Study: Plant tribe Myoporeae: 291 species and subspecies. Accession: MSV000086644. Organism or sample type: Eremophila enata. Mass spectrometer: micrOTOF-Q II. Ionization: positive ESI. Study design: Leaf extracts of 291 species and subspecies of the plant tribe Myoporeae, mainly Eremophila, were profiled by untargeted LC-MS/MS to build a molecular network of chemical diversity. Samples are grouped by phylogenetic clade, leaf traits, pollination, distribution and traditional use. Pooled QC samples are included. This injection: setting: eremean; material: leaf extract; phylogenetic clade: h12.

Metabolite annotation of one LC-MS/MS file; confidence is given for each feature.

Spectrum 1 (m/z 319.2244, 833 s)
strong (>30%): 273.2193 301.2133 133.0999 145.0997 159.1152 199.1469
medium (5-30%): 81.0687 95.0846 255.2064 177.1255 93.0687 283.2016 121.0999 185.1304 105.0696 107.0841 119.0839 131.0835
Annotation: Composition C20H31O3+; not identified further. Estimated probability 0.98.
Annotated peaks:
81.0687 C6H9+
93.0687 C7H9+
95.0846 C7H11+
105.0696 C8H9+
107.0841 C8H11+
119.0839 C9H11+
131.0835 C10H11+
145.0997 C11H13+
159.1152 C12H15+
177.1255 C12H17O+
185.1304 C14H17+
199.1469 C15H19+
273.2193 C19H29O+
301.2133 C20H29O2+

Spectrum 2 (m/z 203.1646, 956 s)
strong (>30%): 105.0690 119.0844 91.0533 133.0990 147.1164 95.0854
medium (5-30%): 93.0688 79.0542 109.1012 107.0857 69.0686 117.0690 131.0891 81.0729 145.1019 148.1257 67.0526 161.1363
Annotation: Composition C11H23O3+; not identified further. Estimated probability 0.97.
Annotated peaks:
67.0526 C5H7+
69.0686 C5H9+
79.0542 C6H7+
91.0533 C7H7+
93.0688 C7H9+
95.0854 C7H11+
105.0690 C8H9+
107.0857 C8H11+
109.1012 C8H13+
119.0844 C9H11+

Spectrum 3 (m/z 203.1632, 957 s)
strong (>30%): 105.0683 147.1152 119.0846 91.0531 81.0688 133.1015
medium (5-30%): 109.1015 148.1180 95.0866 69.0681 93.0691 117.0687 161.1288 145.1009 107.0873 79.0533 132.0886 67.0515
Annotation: Composition C11H23O3+; not identified further. Estimated probability 0.97.
Annotated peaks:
69.0681 C5H9+
79.0533 C6H7+
81.0688 C6H9+
91.0531 C7H7+
93.0691 C7H9+
95.0866 C7H11+
105.0683 C8H9+
107.0873 C8H11+
109.1015 C8H13+
119.0846 C9H11+

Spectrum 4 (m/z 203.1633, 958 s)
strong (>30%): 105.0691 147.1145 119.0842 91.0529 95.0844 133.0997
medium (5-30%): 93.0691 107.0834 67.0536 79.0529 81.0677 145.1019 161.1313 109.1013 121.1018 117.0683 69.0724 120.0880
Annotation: Composition C11H23O3+; not identified further. Estimated probability 0.97.
Annotated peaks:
67.0536 C5H7+
79.0529 C6H7+
91.0529 C7H7+
93.0691 C7H9+
95.0844 C7H11+
105.0691 C8H9+
109.1013 C8H13+
119.0842 C9H11+

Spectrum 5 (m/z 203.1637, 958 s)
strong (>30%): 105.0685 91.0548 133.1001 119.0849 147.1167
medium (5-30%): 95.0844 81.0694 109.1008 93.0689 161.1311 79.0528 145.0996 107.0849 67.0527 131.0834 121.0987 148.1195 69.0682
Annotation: Composition C11H23O3+; not identified further. Estimated probability 0.97.
Annotated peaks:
67.0527 C5H7+
69.0682 C5H9+
79.0528 C6H7+
81.0694 C6H9+
91.0548 C7H7+
93.0689 C7H9+
95.0844 C7H11+
105.0685 C8H9+
107.0849 C8H11+
109.1008 C8H13+
119.0849 C9H11+
